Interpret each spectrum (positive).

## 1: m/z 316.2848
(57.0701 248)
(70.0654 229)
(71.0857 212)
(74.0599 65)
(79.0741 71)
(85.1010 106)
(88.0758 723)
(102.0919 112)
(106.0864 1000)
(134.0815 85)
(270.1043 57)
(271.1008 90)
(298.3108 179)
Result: The ion is C18H38NO3+. Confidence 1.00. Elutes at 14.7 min. Energy setting: 32.
Candidates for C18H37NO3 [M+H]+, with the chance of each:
N,N-bis(2-hydroxyethyl)tetradecanamide, CCCCCCCCCCCCCC(=O)N(CCO)CCO, p=0.25
not listed, p=0.75
Annotated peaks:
134.0815: C5H12NO3+
106.0864: C4H12NO2+
102.0919: C5H12NO+
88.0758: C4H10NO+
85.1010: C6H13+
74.0599: C3H8NO+
71.0857: C5H11+
70.0654: C4H8N+
57.0701: C4H9+

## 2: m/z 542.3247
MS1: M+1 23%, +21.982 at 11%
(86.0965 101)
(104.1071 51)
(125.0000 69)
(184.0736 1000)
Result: Fragments are those of a lysophosphatidylcholine. Mass fits LPC 20:5, C28H48NO7P, as [M+H]+. Double-bond position and branching are not determined. Elutes at 14.9 min. Energy setting: 32.
Annotated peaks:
184.0736: C5H15NO4P+
125.0000: C2H6O4P+
104.1071: C5H14NO+
86.0965: C5H12N+

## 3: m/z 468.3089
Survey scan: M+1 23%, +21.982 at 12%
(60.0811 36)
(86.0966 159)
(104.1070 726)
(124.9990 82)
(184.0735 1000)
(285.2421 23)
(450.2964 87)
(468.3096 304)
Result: [M+H]+ of LPC 14:0, C22H46NO7P (rule-based lipid annotation). The spectrum gives chain length, not branching or attachment site. Elutes at 14.9 min. Energy setting: 32.
Annotated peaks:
468.3096: C22H47NO7P+ precursor
184.0735: C5H15NO4P+
124.9990: C2H6O4P+
104.1070: C5H14NO+
86.0966: C5H12N+

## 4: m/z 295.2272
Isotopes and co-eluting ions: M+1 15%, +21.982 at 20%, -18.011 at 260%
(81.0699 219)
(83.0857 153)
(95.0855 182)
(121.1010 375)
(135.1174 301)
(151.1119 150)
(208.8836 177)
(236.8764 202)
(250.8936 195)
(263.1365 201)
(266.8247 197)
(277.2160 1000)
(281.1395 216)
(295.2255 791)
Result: The ion is C18H31O3+. Confidence 0.99. Elutes at 15.0 min. Energy setting: 32.
Annotated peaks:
295.2255: C18H31O3+ precursor
277.2160: C18H29O2+ (H2O lost)
151.1119: C10H15O+
135.1174: C10H15+
121.1010: C9H13+
95.0855: C7H11+
83.0857: C6H11+
81.0699: C6H9+

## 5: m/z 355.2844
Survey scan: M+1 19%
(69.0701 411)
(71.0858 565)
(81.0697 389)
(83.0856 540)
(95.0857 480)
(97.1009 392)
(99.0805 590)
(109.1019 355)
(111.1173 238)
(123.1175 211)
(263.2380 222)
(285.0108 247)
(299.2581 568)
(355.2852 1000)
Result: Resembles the [M+H]+ spectrum of MG 18:1 (m/z 357.2999); the precursor differs by -H2. Formula C21H38O4, [M+H]+. Treat the relationship as a lead only. Elutes at 15.0 min. Energy setting: 32.
Annotated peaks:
355.2852: C21H39O4+ precursor
263.2380: C18H31O+ (C3H8O3 lost)
123.1175: C9H15+
111.1173: C8H15+
109.1019: C8H13+
99.0805: C6H11O+
97.1009: C7H13+
95.0857: C7H11+
83.0856: C6H11+
81.0697: C6H9+
71.0858: C5H11+
69.0701: C5H9+

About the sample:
Sample origin: Homo sapiens
Acquired on: Thermo Q Exactive HF-X Orbitrap
This injection: material: NIST SRM 1950 blood plasma; run type: standard; chromatography: Reversed phase; Acquity UPLC HSS T3 C18 (100 x 2.1mm, 1.8um)
Data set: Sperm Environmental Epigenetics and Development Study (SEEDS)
